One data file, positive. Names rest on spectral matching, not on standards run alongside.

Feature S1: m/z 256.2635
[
- (97.1015, 4) <C7H13+>
- (100.0760, 4) <C5H10NO+>
- (102.0918, 53) <C5H12NO+>
- (116.1072, 16) <C6H14NO+>
- (130.1229, 6) <C7H16NO+>
- (144.1385, 4) <C8H18NO+>
- (158.1542, 3) <C9H20NO+ (loss of C7H14)>
- (172.1698, 2) <C10H22NO+ (loss of C6H12)>
- (256.2639, 100) <C16H34NO+ (precursor)>
]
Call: Composition C16H34NO+; not identified further. Estimated probability 1.00. RT = 11.5 min

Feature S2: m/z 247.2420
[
- (79.0549, 13) <C6H7+>
- (79.0712, 6)
- (81.0707, 41) <C6H9+>
- (84.0892, 7)
- (93.0702, 100) <C7H9+>
- (95.0864, 63) <C7H11+>
- (107.0859, 66) <C8H11+>
- (109.1020, 12) <C8H13+>
- (121.1014, 61) <C9H13+>
- (135.1180, 74) <C10H15+>
- (149.1337, 33) <C11H17+ (loss of C7H14)>
]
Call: Composition C18H31+; not identified further. Estimated probability 1.00. RT = 11.9 min

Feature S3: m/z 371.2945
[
- (81.0704, 71) <C6H9+>
- (90.9772, 45)
- (93.0705, 42) <C7H9+>
- (95.0864, 100) <C7H11+>
- (107.0862, 54) <C8H11+>
- (109.1020, 100) <C8H13+>
- (119.0861, 40) <C9H11+>
- (121.1020, 58) <C9H13+>
- (133.1019, 55) <C10H13+>
- (135.1178, 48) <C10H15+>
- (147.1177, 55) <C11H15+>
- (149.1334, 95) <C11H17+>
- (161.1340, 36)
- (175.1491, 35) <C13H19+>
- (187.1491, 40) <C14H19+>
- (211.1496, 33) <C16H19+>
- (229.1972, 40)
- (285.0112, 37)
]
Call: Composition C25H39O2+; not identified further. Estimated probability 0.99. RT = 11.3 min.
Structure candidates, most likely first: COC(=O)CCC(C)C1CCC2C3CCC4CCCCC4(C)C3=CC(O)C12C as [M+H-H2O]+ 24%; COC(=O)CCC(C)C1CCC2=C3CCC4CC(O)CCC4(C)C3CCC21C as [M+H-H2O]+ 18%; Methyl Deoxycholate, COC(=O)CCC(C)C1CCC2C3CCC4CC(O)CCC4(C)C3CC(O)C12C as [M+H-2H2O]+ 4%; other 54%

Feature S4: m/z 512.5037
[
- (102.0917, 4) <C5H12NO+>
- (256.2640, 100) <C16H34NO+>
- (257.2674, 7)
- (274.2745, 6) <C16H36NO2+>
- (283.2637, 87) <C18H35O2+>
- (284.2671, 6)
- (512.5048, 29) <C32H66NO3+ (precursor)>
]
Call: Composition C32H66NO3+; not identified further. Class: Fatty Acyls. Estimated probability 0.94. RT = 11.2 min

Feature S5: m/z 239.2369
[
- (81.0706, 33) <C6H9+>
- (83.0860, 8) <C6H11+>
- (95.0858, 100) <C7H11+>
- (97.1018, 7) <C7H13+>
- (109.1019, 12) <C8H13+>
- (136.9790, 6)
- (136.9922, 6)
- (161.1919, 7)
- (218.9643, 7)
]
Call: Composition C16H31O+; not identified further. Estimated probability 1.00. RT = 12.0 min.
Structure candidates for C16H32O2 [M+H-H2O]+, most likely first: Palmitic acid, CCCCCCCCCCCCCCCC(=O)O 48%; 2,3-dimethyltetradecanoic acid, CCCCCCCCCCCC(C)C(C)C(=O)O 6%; other 46%

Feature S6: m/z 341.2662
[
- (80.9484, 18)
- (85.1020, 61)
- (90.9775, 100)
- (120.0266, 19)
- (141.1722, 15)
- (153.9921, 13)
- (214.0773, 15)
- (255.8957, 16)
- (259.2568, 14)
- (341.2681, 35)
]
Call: Unknown. RT = 11.3 min

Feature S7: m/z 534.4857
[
- (228.2323, 35) <C14H30NO+>
- (256.2636, 100) <C16H34NO+>
- (257.2669, 6)
- (421.2690, 8)
- (534.4858, 12) <C32H65NNaO3+ (precursor)>
]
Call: Composition C32H65NNaO3+; not identified further. This ion alone may not settle the call. Estimated probability 0.92. RT = 11.3 min

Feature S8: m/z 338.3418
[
- (79.0549, 13)
- (81.0706, 45)
- (97.0650, 41)
- (97.1014, 100) <C7H13+>
- (100.0759, 47) <C5H10NO+>
- (107.0857, 55) <C8H11+>
- (109.1014, 55) <C8H13+>
- (111.0806, 41) <C7H11O+>
- (111.1170, 43)
- (114.0915, 40) <C6H12NO+>
- (121.1014, 65) <C9H13+>
- (123.1170, 23) <C9H15+>
- (125.0963, 25) <C8H13O+>
- (128.1072, 16) <C7H14NO+>
- (135.1170, 64) <C10H15+>
- (139.1119, 17) <C9H15O+>
- (149.1327, 36) <C11H17+>
- (163.1483, 16) <C12H19+>
]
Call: Level 3: C22H43NO | [M+H]+ | FA 22:1 amide or isomer. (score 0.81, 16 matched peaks). RT = 11.6 min

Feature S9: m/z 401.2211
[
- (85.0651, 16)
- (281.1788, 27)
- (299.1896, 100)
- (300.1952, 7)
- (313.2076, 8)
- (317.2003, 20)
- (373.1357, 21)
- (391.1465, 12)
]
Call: No annotation. RT = 11.4 min

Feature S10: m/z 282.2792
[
- (95.0858, 8) <C7H11+>
- (97.0651, 42) <C6H9O+>
- (97.1015, 100) <C7H13+>
- (100.0760, 48) <C5H10NO+>
- (107.0858, 53) <C8H11+>
- (109.1014, 42) <C8H13+>
- (111.0807, 37) <C7H11O+>
- (111.1171, 34) <C8H15+>
- (114.0916, 32) <C6H12NO+>
- (121.1014, 55) <C9H13+>
- (123.1171, 12) <C9H15+>
- (125.0963, 20) <C8H13O+>
- (128.1072, 12) <C7H14NO+>
- (135.1171, 50) <C10H15+>
- (139.1120, 11) <C9H15O+>
- (149.1327, 25) <C11H17+>
- (163.1483, 10)
- (240.2688, 11) <C16H34N+ (loss of C2H2O)>
]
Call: Composition C18H36NO+; not identified further. Estimated probability 1.00. RT = 11.9 min

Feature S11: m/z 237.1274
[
- (91.0550, 100) <C7H7+>
- (105.0701, 21) <C8H9+>
- (131.0866, 5) <C10H11+>
- (133.0650, 7) <C9H9O+>
- (159.0810, 6) <C11H11O+ (loss of C6H6)>
]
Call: Composition C17H17O+; not identified further. Estimated probability 1.00. RT = 11.3 min

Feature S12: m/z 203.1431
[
- (81.0706, 21) <C6H9+>
- (84.9600, 5)
- (107.0494, 100) <C7H7O+ (loss of C7H12)>
- (121.0650, 4) <C8H9O+ (loss of C6H10)>
- (133.0649, 12) <C9H9O+ (loss of C5H10)>
- (135.0806, 42) <C9H11O+ (loss of C5H8)>
]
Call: Composition C14H19O+; not identified further. Estimated probability 1.00. RT = 11.1 min

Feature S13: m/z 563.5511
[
- (81.0702, 35) <C6H9+>
- (83.0857, 47) <C6H11+>
- (95.0857, 64) <C7H11+>
- (97.1014, 100) <C7H13+>
- (100.0759, 36) <C5H10NO+>
- (107.0857, 28) <C8H11+>
- (109.1014, 53) <C8H13+>
- (111.0806, 40) <C7H11O+>
- (111.1170, 61) <C8H15+>
- (114.0915, 52) <C6H12NO+>
- (121.1014, 59) <C9H13+>
- (128.1071, 34) <C7H14NO+>
- (135.1170, 77) <C10H15+>
- (149.1326, 60) <C11H17+>
- (163.1482, 35) <C12H19+>
- (247.2421, 84) <C18H31+>
- (265.2527, 64) <C18H33O+>
- (282.2793, 93) <C18H36NO+>
]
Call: Composition C36H71N2O2+; not identified further. Estimated probability 0.98. RT = 12.0 min

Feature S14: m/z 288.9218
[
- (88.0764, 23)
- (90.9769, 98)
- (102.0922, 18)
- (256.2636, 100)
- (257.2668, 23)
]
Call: No confident match or formula. RT = 11.6 min

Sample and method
MS platform: Thermo Fusion
This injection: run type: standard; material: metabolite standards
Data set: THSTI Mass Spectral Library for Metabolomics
